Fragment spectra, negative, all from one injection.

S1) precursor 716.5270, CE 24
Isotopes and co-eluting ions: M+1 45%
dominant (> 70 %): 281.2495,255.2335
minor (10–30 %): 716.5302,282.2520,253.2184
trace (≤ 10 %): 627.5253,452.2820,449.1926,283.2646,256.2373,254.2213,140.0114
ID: Head-group and chain ions give phosphatidylethanolamine: PE 16:0_18:1, C39H76NO8P, [M-H]-. Double-bond positions are not determined. Observed at 14.0 min.
Assigned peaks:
m/z 716.5302 precursor
m/z 283.2646 C18H35O2-
m/z 281.2495 C18H33O2-
m/z 255.2335 C16H31O2-
m/z 253.2184 C16H29O2-
m/z 140.0114 C2H7NO4P-

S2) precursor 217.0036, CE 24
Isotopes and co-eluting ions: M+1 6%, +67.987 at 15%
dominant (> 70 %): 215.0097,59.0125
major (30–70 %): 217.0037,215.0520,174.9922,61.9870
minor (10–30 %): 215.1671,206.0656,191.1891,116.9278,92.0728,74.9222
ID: No confident match or formula. Observed at 15.2 min.

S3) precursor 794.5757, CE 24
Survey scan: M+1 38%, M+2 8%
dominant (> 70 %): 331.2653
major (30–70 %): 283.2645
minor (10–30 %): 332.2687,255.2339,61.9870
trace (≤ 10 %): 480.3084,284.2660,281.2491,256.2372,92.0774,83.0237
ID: Ion formula C45H81NO8P-; adduct and structure open. Class: Glycerophospholipids. Observed at 14.4 min.
Assigned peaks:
m/z 331.2653 C22H35O2-
m/z 283.2645 C18H35O2-
m/z 281.2491 C18H33O2-
m/z 255.2339 C16H31O2-

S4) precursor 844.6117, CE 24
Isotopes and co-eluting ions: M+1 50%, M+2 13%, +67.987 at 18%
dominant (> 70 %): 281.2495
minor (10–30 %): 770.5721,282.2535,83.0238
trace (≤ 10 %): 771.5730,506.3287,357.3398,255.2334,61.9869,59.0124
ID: Fragments are those of a phosphatidylcholine. Mass fits PC 18:1_18:1, C44H84NO8P, as [M+CH3COO]-. Double-bond positions are not determined. Observed at 14.1 min.
Assigned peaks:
m/z 770.5721 C43H81NO8P- (C3H6O2 lost)
m/z 281.2495 C18H33O2-
m/z 255.2334 C16H31O2-

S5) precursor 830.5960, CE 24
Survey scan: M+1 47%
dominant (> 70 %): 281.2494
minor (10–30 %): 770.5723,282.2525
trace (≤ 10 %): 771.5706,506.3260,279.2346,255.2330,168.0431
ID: phosphatidylcholine; PC 18:1_18:1; C44H84NO8P; [M+HCOO]-. Observed at 14.1 min.
Assigned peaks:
m/z 770.5723 C43H81NO8P- (C2H4O2 lost)
m/z 506.3260 C25H49NO7P-
m/z 281.2494 C18H33O2-

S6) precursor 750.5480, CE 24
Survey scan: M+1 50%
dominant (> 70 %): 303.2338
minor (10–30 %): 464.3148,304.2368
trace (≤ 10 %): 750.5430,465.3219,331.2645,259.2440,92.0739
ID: Likely formula C43H78NO7P ([M-H]-, ion C43H77NO7P-). Observed at 14.5 min.
Assigned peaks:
m/z 750.5430 precursor
m/z 464.3148 C23H47NO6P-
m/z 331.2645 C22H35O2-
m/z 303.2338 C20H31O2-
m/z 259.2440 C19H31-

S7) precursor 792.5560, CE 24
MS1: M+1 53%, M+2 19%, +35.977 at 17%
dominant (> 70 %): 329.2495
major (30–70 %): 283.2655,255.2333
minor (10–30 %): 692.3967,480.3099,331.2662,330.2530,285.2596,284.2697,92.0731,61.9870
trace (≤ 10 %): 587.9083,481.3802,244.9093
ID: Ion formula C45H79NO8P-; adduct and structure open. Class: Glycerophospholipids. Observed at 14.0 min.
Assigned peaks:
m/z 480.3099 C23H47NO7P-
m/z 329.2495 C22H33O2-
m/z 285.2596 C21H33-
m/z 255.2333 C16H31O2-

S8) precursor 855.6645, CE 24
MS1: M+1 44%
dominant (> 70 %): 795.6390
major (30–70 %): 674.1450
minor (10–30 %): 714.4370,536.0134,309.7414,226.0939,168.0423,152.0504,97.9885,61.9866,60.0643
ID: Level 3: SM 42:3;O2 | C47H91N2O6P | [M+HCOO]-. Only the total of carbons and double bonds is known. Observed at 15.2 min.
Assigned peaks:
m/z 795.6390 C46H88N2O6P- (C2H4O2 lost)
m/z 168.0423 C4H11NO4P-
m/z 152.0504 C11H6N-
m/z 97.9885 C3NO3-

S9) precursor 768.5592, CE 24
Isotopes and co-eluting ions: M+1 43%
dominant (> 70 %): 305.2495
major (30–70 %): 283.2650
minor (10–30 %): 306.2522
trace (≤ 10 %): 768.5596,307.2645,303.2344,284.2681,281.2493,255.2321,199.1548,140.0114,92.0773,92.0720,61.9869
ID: PE 18:0_20:3, C43H80NO8P, [M-H]-; phosphatidylethanolamine by its class-specific fragments. Observed at 14.4 min.
Assigned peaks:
m/z 768.5596 precursor
m/z 307.2645 C20H35O2-
m/z 305.2495 C20H33O2-
m/z 283.2650 C18H35O2-
m/z 281.2493 C18H33O2-
m/z 140.0114 C2H7NO4P-
m/z 92.0720 C3H10NO2-

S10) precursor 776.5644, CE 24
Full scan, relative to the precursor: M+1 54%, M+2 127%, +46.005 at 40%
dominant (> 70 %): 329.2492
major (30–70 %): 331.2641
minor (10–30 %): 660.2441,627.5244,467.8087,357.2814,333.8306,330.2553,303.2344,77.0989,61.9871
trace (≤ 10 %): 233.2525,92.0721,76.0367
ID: Ion formula C45H79NO7P-; adduct and structure open. Class: Glycerophospholipids. Observed at 14.3 min.
Assigned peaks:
m/z 627.5244 C40H69NO4-•
m/z 331.2641 C22H35O2-
m/z 329.2492 C22H33O2-
m/z 92.0721 C3H10NO2-

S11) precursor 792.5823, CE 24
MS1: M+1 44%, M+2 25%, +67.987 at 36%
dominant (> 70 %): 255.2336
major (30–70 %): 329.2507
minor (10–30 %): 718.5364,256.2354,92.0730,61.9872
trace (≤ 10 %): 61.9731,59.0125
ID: PC 16:0_16:0, C40H80NO8P, [M+CH3COO]-; phosphatidylcholine by its class-specific fragments. Observed at 14.2 min.
Assigned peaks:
m/z 255.2336 C16H31O2-

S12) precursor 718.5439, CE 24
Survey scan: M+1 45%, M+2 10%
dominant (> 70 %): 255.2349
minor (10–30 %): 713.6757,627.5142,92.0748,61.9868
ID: No annotation. Observed at 15.1 min.

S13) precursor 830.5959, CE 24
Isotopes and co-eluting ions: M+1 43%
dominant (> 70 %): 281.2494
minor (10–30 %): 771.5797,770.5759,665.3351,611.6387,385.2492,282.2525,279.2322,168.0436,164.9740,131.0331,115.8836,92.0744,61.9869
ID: Ion formula C45H85NO10P-; adduct and structure open. Class: Glycerophospholipids. Observed at 15.2 min.
Assigned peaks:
m/z 771.5797 C43H82NO8P-•
m/z 611.6387 C43H81N-•
m/z 281.2494 C18H33O2-
m/z 279.2322 C18H31O2-
m/z 168.0436 C4H11NO4P-

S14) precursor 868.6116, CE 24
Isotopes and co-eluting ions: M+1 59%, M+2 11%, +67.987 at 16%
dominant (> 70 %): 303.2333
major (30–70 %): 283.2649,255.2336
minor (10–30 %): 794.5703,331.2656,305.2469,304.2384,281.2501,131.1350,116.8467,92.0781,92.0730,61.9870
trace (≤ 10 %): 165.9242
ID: Fragments are those of a phosphatidylcholine. Mass fits PC 38:4, C46H84NO8P, as [M+CH3COO]-. Observed at 13.7 min.
Assigned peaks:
m/z 794.5703 C45H81NO8P- (C3H6O2 lost)
m/z 303.2333 C20H31O2-
m/z 283.2649 C18H35O2-
m/z 255.2336 C16H31O2-

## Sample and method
Organism: Homo sapiens
Acquired on: Thermo Q Exactive Orbitrap
Strain: mobilized peripheral blood CD34+ cells
Material: cultured cells
Sample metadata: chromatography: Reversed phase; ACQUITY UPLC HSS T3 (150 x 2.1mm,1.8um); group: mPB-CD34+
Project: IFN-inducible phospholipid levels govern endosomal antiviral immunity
